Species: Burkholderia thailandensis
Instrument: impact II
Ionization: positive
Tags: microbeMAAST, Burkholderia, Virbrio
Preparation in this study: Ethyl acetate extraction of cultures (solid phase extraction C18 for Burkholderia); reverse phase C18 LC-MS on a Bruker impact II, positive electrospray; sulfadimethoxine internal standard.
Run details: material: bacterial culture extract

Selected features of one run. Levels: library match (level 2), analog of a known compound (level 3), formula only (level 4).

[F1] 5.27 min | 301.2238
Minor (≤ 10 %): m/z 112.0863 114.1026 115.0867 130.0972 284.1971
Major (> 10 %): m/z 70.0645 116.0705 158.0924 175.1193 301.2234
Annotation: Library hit: CCCCCCCC(=O)NC(CCCN=C(N)N)C(=O)O; C14H28N4O3; [M+H]+.

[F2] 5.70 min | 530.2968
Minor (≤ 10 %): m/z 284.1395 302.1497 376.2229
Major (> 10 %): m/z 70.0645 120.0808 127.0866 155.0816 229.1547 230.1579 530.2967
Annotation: Likely formula C27H39N5O6 ([M+H]+, ion C27H40N5O6+). Likely class: Polypeptides.
Chance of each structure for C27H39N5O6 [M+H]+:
- 0.49 CCC(C)C(NC(=O)C1CCCN1C(=O)C(Cc1ccccc1)NC(=O)C1CCCN1C(=O)CN)C(=O)O
- 0.21 CC(C)CC(NC(=O)C1CCCN1C(=O)C(Cc1ccccc1)NC(=O)C1CCCN1C(=O)CN)C(=O)O
- 0.30 not listed

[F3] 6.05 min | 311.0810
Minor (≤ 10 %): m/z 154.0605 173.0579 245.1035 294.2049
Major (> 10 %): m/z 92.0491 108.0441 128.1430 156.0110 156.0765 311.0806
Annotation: C12H14N4O4S, seen as [M+H]+. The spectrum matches Sulfadimethoxine, COc1cc(NS(=O)(=O)c2ccc(N)cc2)nc(OC)n1 (MSI level 2). The spectrum does not separate it from Sulfadoxine (COc1ncnc(NS(=O)(=O)c2ccc(N)cc2)c1OC).

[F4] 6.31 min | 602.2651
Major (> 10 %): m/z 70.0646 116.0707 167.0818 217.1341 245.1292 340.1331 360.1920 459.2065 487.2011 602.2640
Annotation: Likely formula C29H39N5O7S ([M+H]+, ion C29H40N5O7S+).
Chance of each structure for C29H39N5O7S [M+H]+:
- 0.17 CSCCC(NC(=O)C1CCC(=O)N1)C(=O)N1CCCC1C(=O)NC(Cc1ccccc1)C(=O)N1CCCC1C(=O)O (in silico)
- 0.83 not listed

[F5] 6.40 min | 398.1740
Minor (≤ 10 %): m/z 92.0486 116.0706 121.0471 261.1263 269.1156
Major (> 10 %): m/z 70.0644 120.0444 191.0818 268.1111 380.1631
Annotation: Likely formula C18H27N3O5S ([M+H]+, ion C18H28N3O5S+).
Chance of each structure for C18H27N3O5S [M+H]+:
- 0.13 CC(C)(CO)C(O)C(=O)NCCC(=O)NCCSC(=O)c1ccccc1N (in silico)
- 0.03 CC(C)(CO)C(O)C(=O)NCCC(=O)NCCSC(=O)c1ccc(N)cc1 (in silico)
- 0.84 not listed

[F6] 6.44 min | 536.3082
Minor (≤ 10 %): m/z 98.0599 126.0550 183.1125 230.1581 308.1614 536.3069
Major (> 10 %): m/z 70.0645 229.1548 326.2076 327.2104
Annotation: Likely formula C26H41N5O7 ([M+H]+, ion C26H42N5O7+).
Chance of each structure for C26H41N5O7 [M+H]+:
- 0.08 CC(C)CC(NC(=O)C1CCCN1C(=O)C1CCCN1C(=O)C(NC(=O)C1CCC(=O)N1)C(C)C)C(=O)O (in silico)
- 0.05 CCC(C)C(NC(=O)C1CCCN1C(=O)C1CCCN1C(=O)C(NC(=O)C1CCC(=O)N1)C(C)C)C(=O)O (in silico)
- 0.87 not listed

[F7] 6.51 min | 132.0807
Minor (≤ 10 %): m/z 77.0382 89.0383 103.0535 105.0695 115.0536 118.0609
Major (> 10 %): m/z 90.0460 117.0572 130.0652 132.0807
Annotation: Composition C9H10N+; not identified further.

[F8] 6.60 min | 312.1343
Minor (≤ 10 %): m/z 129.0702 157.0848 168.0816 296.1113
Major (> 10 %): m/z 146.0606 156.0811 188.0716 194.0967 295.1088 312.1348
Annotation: Composition C17H18N3O3+; not identified further.

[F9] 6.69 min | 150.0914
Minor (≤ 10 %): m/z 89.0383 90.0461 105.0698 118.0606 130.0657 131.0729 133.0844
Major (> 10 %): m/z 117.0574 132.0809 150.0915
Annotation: Likely formula C9H11NO ([M+H]+, ion C9H12NO+).
Chance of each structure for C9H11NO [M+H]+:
- 0.37 Cathinone, CC(N)C(=O)c1ccccc1
- 0.05 2-amino-1-(4-methylphenyl)ethanone, Cc1ccc(C(=O)CN)cc1
- 0.04 2-(methylamino)-1-phenylethanone, CNCC(=O)c1ccccc1
- 0.54 not listed

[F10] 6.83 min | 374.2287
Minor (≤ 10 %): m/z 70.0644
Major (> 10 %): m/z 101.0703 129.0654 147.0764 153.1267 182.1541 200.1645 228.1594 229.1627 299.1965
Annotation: Likely formula C17H31N3O6 ([M+H]+, ion C17H32N3O6+).
Chance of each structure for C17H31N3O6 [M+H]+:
- 0.18 CCCCCCCC(O)CC(=O)NCC(=O)NC(C)C(=O)NCC(=O)O (in silico)
- 0.82 not listed

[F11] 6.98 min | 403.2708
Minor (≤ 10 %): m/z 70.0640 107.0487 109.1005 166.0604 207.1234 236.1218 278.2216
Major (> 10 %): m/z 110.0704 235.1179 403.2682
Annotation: No annotation.

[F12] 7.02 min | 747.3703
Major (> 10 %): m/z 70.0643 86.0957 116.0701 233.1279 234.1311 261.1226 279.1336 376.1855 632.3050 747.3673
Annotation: Likely formula C39H50N6O9 ([M+H]+, ion C39H51N6O9+). Likely class: Polypeptides.
Chance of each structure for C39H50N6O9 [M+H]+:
- 0.16 CC(C)CC(NC(=O)C(Cc1ccccc1)NC(=O)C1CCC(=O)N1)C(=O)N1CCCC1C(=O)NC(Cc1ccc(O)cc1)C(=O)N1CCCC1C(=O)O (in silico)
- 0.84 not listed

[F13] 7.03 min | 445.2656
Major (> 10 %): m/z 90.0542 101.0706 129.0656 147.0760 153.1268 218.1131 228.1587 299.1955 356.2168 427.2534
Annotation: Likely formula C20H36N4O7 ([M+H]+, ion C20H37N4O7+).
Chance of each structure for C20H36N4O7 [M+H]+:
- 0.15 CCCCCCCC(O)CC(=O)NCC(=O)NC(C)C(=O)NCC(=O)NC(C)C(=O)O (in silico)
- 0.85 not listed

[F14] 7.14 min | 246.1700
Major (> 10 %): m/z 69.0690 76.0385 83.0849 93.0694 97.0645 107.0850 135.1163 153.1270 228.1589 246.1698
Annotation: Level 2: 3-hydroxydecanoyl glycine | C12H23NO4 | [M+H]+ | CCCCCCCC(O)CC(=O)NCC(=O)O No standard was run, so an isomer is possible.

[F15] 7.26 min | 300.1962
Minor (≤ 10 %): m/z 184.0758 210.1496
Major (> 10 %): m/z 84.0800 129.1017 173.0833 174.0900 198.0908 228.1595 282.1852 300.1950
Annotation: Likely formula C19H25NO2 ([M+H]+, ion C19H26NO2+). Likely class: Quinolines and derivatives.
Chance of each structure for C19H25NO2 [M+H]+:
- 0.29 1-hydroxy-3-methyl-2-[(E)-non-2-enyl]quinolin-4-one, CCCCCCC=CCc1c(C)c(=O)c2ccccc2n1O
- 0.08 2-[(E)-1-hydroxynon-2-enyl]-3-methyl-1H-quinolin-4-one, CCCCCCC=CC(O)c1[nH]c2ccccc2c(=O)c1C
- 0.63 not listed

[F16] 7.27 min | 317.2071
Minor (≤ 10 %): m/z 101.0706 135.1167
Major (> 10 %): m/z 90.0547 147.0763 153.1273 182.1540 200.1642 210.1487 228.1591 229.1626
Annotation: Likely formula C15H28N2O5 ([M+H]+, ion C15H29N2O5+). Likely class: Carboxylic acids and derivatives.
Chance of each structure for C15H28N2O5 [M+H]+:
- 0.21 CCCCCCCC(O)CC(=O)NCC(=O)NC(C)C(=O)O (in silico)
- 0.79 not listed

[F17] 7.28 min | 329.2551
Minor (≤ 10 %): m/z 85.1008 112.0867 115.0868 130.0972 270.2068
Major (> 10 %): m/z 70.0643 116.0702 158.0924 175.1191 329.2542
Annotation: C16H32N4O3, seen as [M+H]+. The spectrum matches C10:0 N-Acyl Arginine, CCCCCCCCCC(=O)NC(CCCN=C(N)N)C(=O)O (MSI level 2). Isomers are not excluded.

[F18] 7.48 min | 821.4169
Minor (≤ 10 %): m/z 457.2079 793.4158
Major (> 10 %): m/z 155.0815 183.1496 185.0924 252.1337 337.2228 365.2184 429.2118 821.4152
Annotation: Likely formula C41H56N8O10 ([M+H]+, ion C41H57N8O10+). Likely class: Carboxylic acids and derivatives.

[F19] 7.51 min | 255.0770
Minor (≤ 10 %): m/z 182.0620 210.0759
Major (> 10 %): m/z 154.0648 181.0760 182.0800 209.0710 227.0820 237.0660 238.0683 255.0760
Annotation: Likely formula C14H10N2O3 ([M+H]+, ion C14H11N2O3+).
Chance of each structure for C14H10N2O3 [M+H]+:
- 0.15 9H-Pyrido(3,4-b)indole-3-carboxylic acid, 1-acetyl-, CC(=O)c1nc(C(=O)O)cc2c1[nH]c1ccccc12
- 0.10 O=C(O)c1cc2c([nH]c3ccccc32)c(C=CO)n1 (in silico)
- 0.75 not listed

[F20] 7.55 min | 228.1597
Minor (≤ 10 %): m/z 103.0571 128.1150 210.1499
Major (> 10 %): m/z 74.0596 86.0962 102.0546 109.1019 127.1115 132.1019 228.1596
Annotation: C12H21NO3, [M+H]+: C8-homoserine lactone or an isomer (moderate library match). CCCCCCCC(=O)NC1CCOC1=O. Class: Organic acids and derivatives > Carboxylic acids and derivatives.

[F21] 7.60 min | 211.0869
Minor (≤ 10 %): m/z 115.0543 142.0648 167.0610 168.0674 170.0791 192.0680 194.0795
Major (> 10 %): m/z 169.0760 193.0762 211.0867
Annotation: [M+H]+ of 1-acetyl beta carboline (C13H10N2O); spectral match. CC(=O)c1nccc2c1[nH]c1ccccc12 Isomers are not excluded.

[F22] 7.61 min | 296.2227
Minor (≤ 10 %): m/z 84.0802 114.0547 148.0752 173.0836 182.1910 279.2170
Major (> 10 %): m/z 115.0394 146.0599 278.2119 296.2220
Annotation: Composition C17H30NO3+; not identified further.

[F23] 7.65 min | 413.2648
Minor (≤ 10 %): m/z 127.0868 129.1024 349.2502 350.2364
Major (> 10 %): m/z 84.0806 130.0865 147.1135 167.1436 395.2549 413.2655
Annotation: Likely formula C21H36N2O6 ([M+H]+, ion C21H37N2O6+).

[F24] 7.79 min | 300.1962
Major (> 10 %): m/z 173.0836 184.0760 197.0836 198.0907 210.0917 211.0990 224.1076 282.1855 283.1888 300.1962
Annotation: Likely formula C19H25NO2 ([M+H]+, ion C19H26NO2+). Likely class: Quinolines and derivatives.
Chance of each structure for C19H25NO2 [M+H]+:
- 0.30 1-hydroxy-3-methyl-2-[(E)-non-2-enyl]quinolin-4-one, CCCCCCC=CCc1c(C)c(=O)c2ccccc2n1O
- 0.12 2-[(E)-1-hydroxynon-2-enyl]-3-methyl-1H-quinolin-4-one, CCCCCCC=CC(O)c1[nH]c2ccccc2c(=O)c1C
- 0.58 not listed

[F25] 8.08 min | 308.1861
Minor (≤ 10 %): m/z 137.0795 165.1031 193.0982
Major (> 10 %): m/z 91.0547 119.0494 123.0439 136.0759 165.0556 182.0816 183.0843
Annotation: [M+H]+, C17H25NO4, CCCCCCCC(=O)NC(Cc1ccc(O)cc1)C(=O)O, Tyr-C8:0 [level 2] Isomers are not excluded.

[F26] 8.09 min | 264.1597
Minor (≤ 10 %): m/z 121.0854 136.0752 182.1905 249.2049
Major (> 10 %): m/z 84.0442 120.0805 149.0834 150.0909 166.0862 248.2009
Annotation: Likely formula C15H21NO3 ([M+H]+, ion C15H22NO3+). Likely class: Carboxylic acids and derivatives.
Chance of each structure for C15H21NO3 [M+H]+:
- 0.30 Phe-C6:0, CCCCCC(=O)NC(Cc1ccccc1)C(=O)O
- 0.09 2-(4-methylpentanoylamino)-3-phenylpropanoic acid, CC(C)CCC(=O)NC(Cc1ccccc1)C(=O)O
- 0.61 not listed

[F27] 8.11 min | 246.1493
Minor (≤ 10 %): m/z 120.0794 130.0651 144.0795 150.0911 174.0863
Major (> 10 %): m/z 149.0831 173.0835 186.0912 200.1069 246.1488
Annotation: Likely formula C15H19NO2 ([M+H]+, ion C15H20NO2+).

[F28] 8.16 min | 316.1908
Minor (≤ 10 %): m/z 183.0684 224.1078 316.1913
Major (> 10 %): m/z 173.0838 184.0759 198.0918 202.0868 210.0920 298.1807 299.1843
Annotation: Likely formula C19H25NO3 ([M+H]+, ion C19H26NO3+).

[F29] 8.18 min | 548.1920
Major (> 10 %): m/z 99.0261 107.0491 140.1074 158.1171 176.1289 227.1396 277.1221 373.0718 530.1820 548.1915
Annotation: Likely formula C23H37N3O6S3 ([M+H]+, ion C23H38N3O6S3+).

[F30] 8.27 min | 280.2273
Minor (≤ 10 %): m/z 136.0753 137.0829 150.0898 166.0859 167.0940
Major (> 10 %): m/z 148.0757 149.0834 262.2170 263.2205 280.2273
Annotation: Likely formula C17H29NO2 ([M+H]+, ion C17H30NO2+).
